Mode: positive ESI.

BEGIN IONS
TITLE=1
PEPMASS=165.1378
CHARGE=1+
81.044 2 C4H5N2+ loss of C6H12
109.075 1 C6H9N2+ loss of C4H8
123.091 15 C7H11N2+ loss of C3H6
149.107 26 C9H13N2+ loss of CH4
165.138 100 C10H17N2+ precursor
END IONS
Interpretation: C10H17N2+; most likely C10H16N2 as [M+H]+. No structure assigned. tR 1.3 min.
Ranked candidates for C10H16N2 [M+H]+: CC(C)c1cnc2n1CCCC2 (7%); 3-propan-2-yl-4,5,6,7-tetrahydro-1H-indazole, CC(C)c1n[nH]c2c1CCCC2 (5%); 2,5-Diisopropyl-pyrazine, CC(C)c1cnc(C(C)C)cn1 (3%); not listed (85%)

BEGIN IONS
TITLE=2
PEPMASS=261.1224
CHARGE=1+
70.065 18 C4H8N+ pyrrolinium (proline/pyrrolidine immonium)
91.054 7 C7H7+ benzyl/tropylium
107.049 54 C7H7O+ hydroxybenzyl
113.071 7 C5H9N2O+
119.049 6 C8H7O+
136.075 41 C8H10NO+ tyrosine immonium
154.073 14
233.129 4 C13H17N2O2+ loss of CO
261.123 100 C14H17N2O3+ precursor
END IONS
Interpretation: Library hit: cyclo(tyrosyl-prolyl); C14H16N2O3; [M+H]+; O=C1NC(Cc2ccc(O)cc2)C(=O)N2CCCC12. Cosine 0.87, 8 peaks. tR 1.3 min.

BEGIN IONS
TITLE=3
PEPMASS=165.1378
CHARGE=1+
82.052 2
121.075 1
123.091 18 C7H11N2+ loss of C3H6
149.107 29 C9H13N2+ loss of CH4
165.138 100 C10H17N2+ precursor
END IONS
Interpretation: C10H17N2+; most likely C10H16N2 as [M+H]+. No structure assigned. tR 1.3 min.

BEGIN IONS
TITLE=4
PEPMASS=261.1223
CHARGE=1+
70.065 15 C4H8N+ pyrrolinium (proline/pyrrolidine immonium)
91.054 6 C7H7+ benzyl/tropylium
107.049 49 C7H7O+ hydroxybenzyl
113.071 7 C5H9N2O+
136.075 40 C8H10NO+ tyrosine immonium
147.044 4 C9H7O2+
154.073 14
233.128 5 C13H17N2O2+ loss of CO
261.123 100 C14H17N2O3+ precursor
END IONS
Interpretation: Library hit: cyclo(tyrosyl-prolyl); C14H16N2O3; [M+H]+; O=C1NC(Cc2ccc(O)cc2)C(=O)N2CCCC12. No standard was run, so an isomer is possible. Belongs to Organic acids and derivatives / Carboxylic acids and derivatives. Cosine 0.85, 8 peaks. tR 1.3 min.

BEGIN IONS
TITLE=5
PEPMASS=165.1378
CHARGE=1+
81.044 2 C4H5N2+ loss of C6H12
109.075 2 C6H9N2+ loss of C4H8
123.091 16 C7H11N2+ loss of C3H6
149.107 26 C9H13N2+ loss of CH4
165.138 100 C10H17N2+ precursor
END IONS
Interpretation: C10H17N2+; most likely C10H16N2 as [M+H]+. No structure assigned. tR 1.3 min.
Ranked candidates for C10H16N2 [M+H]+: CC(C)c1cnc2n1CCCC2 (7%); 3-propan-2-yl-4,5,6,7-tetrahydro-1H-indazole, CC(C)c1n[nH]c2c1CCCC2 (5%); 2,5-Diisopropyl-pyrazine, CC(C)c1cnc(C(C)C)cn1 (3%); not listed (85%)

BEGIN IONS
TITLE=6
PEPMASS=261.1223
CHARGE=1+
70.065 17 C4H8N+
91.054 5 C7H7+
107.049 50 C7H7O+
113.071 8 C5H9N2O+
136.076 40 C8H10NO+
154.073 15
233.129 4 C13H17N2O2+ loss of CO
261.123 100 C14H17N2O3+ precursor
END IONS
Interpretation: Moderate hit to cyclo(tyrosyl-prolyl), O=C1NC(Cc2ccc(O)cc2)C(=O)N2CCCC12; C14H16N2O3 as [M+H]+. The formula is firmer than the structure. Compound class: Carboxylic acids and derivatives. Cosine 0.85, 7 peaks. tR 1.5 min.

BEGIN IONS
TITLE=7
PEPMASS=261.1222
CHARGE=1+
70.065 16 C4H8N+
91.054 6 C7H7+
107.049 50 C7H7O+
113.071 7 C5H9N2O+
136.076 39 C8H10NO+
154.074 14
233.129 4 C13H17N2O2+ loss of CO
261.124 100 C14H17N2O3+ precursor
END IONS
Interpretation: Formula C14H16N2O3, ion [M+H]+. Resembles cyclo(tyrosyl-prolyl) (O=C1NC(Cc2ccc(O)cc2)C(=O)N2CCCC12) but not peak for peak; possibly an isomer. Belongs to Carboxylic acids and derivatives. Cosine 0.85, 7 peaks. tR 1.6 min.

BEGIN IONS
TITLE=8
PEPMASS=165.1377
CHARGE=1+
81.044 2 C4H5N2+ loss of C6H12
109.076 1 C6H9N2+ loss of C4H8
123.092 18 C7H11N2+ loss of C3H6
149.107 28 C9H13N2+ loss of CH4
165.138 100 C10H17N2+ precursor
END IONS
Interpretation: C10H17N2+; most likely C10H16N2 as [M+H]+. No structure assigned. tR 1.6 min.
Ranked candidates for C10H16N2 [M+H]+: CC(C)c1cnc2n1CCCC2 (7%); 3-propan-2-yl-4,5,6,7-tetrahydro-1H-indazole, CC(C)c1n[nH]c2c1CCCC2 (5%); 2,5-Diisopropyl-pyrazine, CC(C)c1cnc(C(C)C)cn1 (3%); not listed (85%)

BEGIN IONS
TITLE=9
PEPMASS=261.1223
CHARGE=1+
70.065 19 C4H8N+ pyrrolinium (proline/pyrrolidine immonium)
91.054 5 C7H7+ benzyl/tropylium
98.060 9 C5H8NO+
107.049 49 C7H7O+ hydroxybenzyl
113.071 7 C5H9N2O+
119.049 5 C8H7O+
136.076 41 C8H10NO+ tyrosine immonium
154.074 16
233.129 4 C13H17N2O2+ loss of CO
261.124 100 C14H17N2O3+ precursor
END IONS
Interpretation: [M+H]+, C14H16N2O3, O=C1NC(Cc2ccc(O)cc2)C(=O)N2CCCC12, cyclo(tyrosyl-prolyl) [level 2]. (Carboxylic acids and derivatives). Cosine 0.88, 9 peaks. tR 1.6 min.

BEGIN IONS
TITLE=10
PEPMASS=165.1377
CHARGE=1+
81.045 2 C4H5N2+ loss of C6H12
109.075 1 C6H9N2+ loss of C4H8
123.092 17 C7H11N2+ loss of C3H6
149.107 28 C9H13N2+ loss of CH4
165.139 100 C10H17N2+ precursor
END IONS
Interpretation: C10H17N2+; most likely C10H16N2 as [M+H]+. No structure assigned. tR 1.6 min.
Ranked candidates for C10H16N2 [M+H]+: CC(C)c1cnc2n1CCCC2 (7%); 3-propan-2-yl-4,5,6,7-tetrahydro-1H-indazole, CC(C)c1n[nH]c2c1CCCC2 (5%); 2,5-Diisopropyl-pyrazine, CC(C)c1cnc(C(C)C)cn1 (3%); not listed (85%)

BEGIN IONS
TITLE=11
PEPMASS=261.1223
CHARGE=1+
70.065 15 C4H8N+ pyrrolinium (proline/pyrrolidine immonium)
91.054 4 C7H7+ benzyl/tropylium
98.060 7 C5H8NO+
107.048 48 C7H7O+ hydroxybenzyl
113.070 8 C5H9N2O+
119.048 5 C8H7O+
136.075 37 C8H10NO+ tyrosine immonium
154.073 13
188.106 1 C12H14NO+ loss of C2H3NO2
233.128 4 C13H17N2O2+ loss of CO
261.123 100 C14H17N2O3+ precursor
END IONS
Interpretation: Putatively cyclo(tyrosyl-prolyl) (C14H16N2O3, [M+H]+): O=C1NC(Cc2ccc(O)cc2)C(=O)N2CCCC12. Class: Organic acids and derivatives / Carboxylic acids and derivatives. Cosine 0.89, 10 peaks. tR 1.8 min.

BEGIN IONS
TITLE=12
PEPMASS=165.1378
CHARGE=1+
81.045 3 C4H5N2+ loss of C6H12
123.091 15 C7H11N2+ loss of C3H6
149.107 23 C9H13N2+ loss of CH4
165.138 100 C10H17N2+ precursor
END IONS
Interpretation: C10H17N2+; most likely C10H16N2 as [M+H]+. No structure assigned. tR 1.8 min.
Ranked candidates for C10H16N2 [M+H]+: CC(C)c1cnc2n1CCCC2 (7%); 3-propan-2-yl-4,5,6,7-tetrahydro-1H-indazole, CC(C)c1n[nH]c2c1CCCC2 (5%); 2,5-Diisopropyl-pyrazine, CC(C)c1cnc(C(C)C)cn1 (3%); not listed (85%)

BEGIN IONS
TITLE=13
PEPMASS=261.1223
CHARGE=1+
70.064 16 C4H8N+ pyrrolinium (proline/pyrrolidine immonium)
77.038 1
91.054 4 C7H7+ benzyl/tropylium
98.059 8 C5H8NO+
107.049 52 C7H7O+ hydroxybenzyl
113.070 8 C5H9N2O+
119.048 6 C8H7O+
136.075 39 C8H10NO+ tyrosine immonium
154.073 15
233.128 4 C13H17N2O2+ loss of CO
261.123 100 C14H17N2O3+ precursor
END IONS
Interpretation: C14H16N2O3, seen as [M+H]+. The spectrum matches cyclo(tyrosyl-prolyl), Oc1ccc(CC2NC(=O)C3CCCN3C2=O)cc1 (MSI level 2). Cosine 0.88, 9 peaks. tR 1.8 min.

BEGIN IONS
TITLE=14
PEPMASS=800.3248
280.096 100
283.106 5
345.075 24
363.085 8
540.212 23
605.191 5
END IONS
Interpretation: No annotation. tR 1.9 min.

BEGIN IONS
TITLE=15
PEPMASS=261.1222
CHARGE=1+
70.065 16 C4H8N+
107.049 46 C7H7O+
113.070 5 C5H9N2O+
136.075 38 C8H10NO+
154.074 14
261.123 100 C14H17N2O3+ precursor
END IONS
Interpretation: Formula C14H16N2O3, ion [M+H]+. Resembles cyclo(tyrosyl-prolyl) (C1CCC2C(=O)NC(Cc3ccc(O)cc3)C(=O)N12) but not peak for peak; possibly an isomer. Belongs to Organic acids and derivatives > Carboxylic acids and derivatives. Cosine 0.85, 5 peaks. tR 2.1 min.

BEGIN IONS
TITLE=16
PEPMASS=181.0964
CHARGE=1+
70.065 9 C4H8N+
125.071 28 C6H9N2O+ loss of C3H4O
127.123 6
155.117 7
181.097 100 C9H13N2O2+ precursor
END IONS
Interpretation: The ion is C9H13N2O2+. tR 2.8 min.

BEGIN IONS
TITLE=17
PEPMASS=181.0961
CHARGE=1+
70.064 11 C4H8N+
125.070 26 C6H9N2O+ loss of C3H4O
127.121 2
155.117 9
181.097 100 C9H13N2O2+ precursor
END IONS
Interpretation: The ion is C9H13N2O2+. tR 2.9 min.

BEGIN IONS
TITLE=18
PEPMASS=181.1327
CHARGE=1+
69.044 8 C3H5N2+
111.092 46 C6H11N2+ loss of C4H6O
127.123 4 C7H15N2+ loss of C3H2O
155.118 7 C8H15N2O+ loss of C2H2
181.134 100 C10H17N2O+ precursor
END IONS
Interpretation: C10H17N2O+; most likely C10H16N2O as [M+H]+. No structure assigned. Class: Azoles. tR 3.5 min.

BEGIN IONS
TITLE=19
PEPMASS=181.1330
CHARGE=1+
95.060 8 C5H7N2+ loss of C5H10O
111.091 28 C6H11N2+ loss of C4H6O
123.091 5 C7H11N2+ loss of C3H6O
181.133 100 C10H17N2O+ precursor
END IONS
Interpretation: C10H17N2O+; most likely C10H16N2O as [M+H]+. No structure assigned. tR 3.7 min.
Ranked candidates for C10H16N2O [M+H]+: 1-[(5-ethyl-4-methylimidazol-1-yl)methyl]cyclopropan-1-ol, CCc1c(C)ncn1CC1(O)CC1 (11%); not listed (89%)

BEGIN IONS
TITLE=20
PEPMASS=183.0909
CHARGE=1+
91.054 2 C7H7+ loss of C5H4N2
115.054 22 C9H7+ loss of C3H4N2
142.065 6 C10H8N+ loss of C2H3N
160.052 2
168.069 5
183.092 100 C12H11N2+ precursor
END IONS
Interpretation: Best structure, with high confidence: Harman, Cc1nccc2c1[nH]c1ccccc12 (C12H10N2, [M+H]+). Class: Harmala alkaloids. tR 4.2 min.
Ranked candidates for C12H10N2 [M+H]+: Harman, Cc1nccc2c1[nH]c1ccccc12 (90%); not listed (10%)

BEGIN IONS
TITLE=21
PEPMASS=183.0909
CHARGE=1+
91.055 1
115.054 20 C9H7+ loss of C3H4N2
129.069 1 C10H9+ loss of C2H2N2
140.050 1
142.065 5 C10H8N+ loss of C2H3N
156.080 1 C11H10N+ loss of HCN
168.068 4
183.092 100 C12H11N2+ precursor
END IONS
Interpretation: Best structure, with high confidence: Harman, Cc1nccc2c1[nH]c1ccccc12 (C12H10N2, [M+H]+). Class: Harmala alkaloids. tR 4.4 min.
Ranked candidates for C12H10N2 [M+H]+: Harman, Cc1nccc2c1[nH]c1ccccc12 (92%); not listed (8%)

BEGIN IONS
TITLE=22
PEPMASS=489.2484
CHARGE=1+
70.065 6 C4H8N+
120.080 12 C8H10N+
154.073 3
217.133 4
245.128 100 C14H17N2O2+
246.132 14
END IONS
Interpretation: The ion is C28H33N4O4+. Class: Carboxylic acids and derivatives. tR 4.6 min.

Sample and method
Organism: Burkholderia cenocepacia
Instrument: impact II
Study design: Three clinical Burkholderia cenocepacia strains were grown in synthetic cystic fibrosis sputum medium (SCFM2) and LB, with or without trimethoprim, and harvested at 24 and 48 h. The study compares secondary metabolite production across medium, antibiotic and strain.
Extract: ethyl acetate liquid-liquid
Time: 48 h
Dose: 30 uM
Strain: K56-2
Medium: LB
Project: Burkholderia trimethoprim SCFM2vsLB
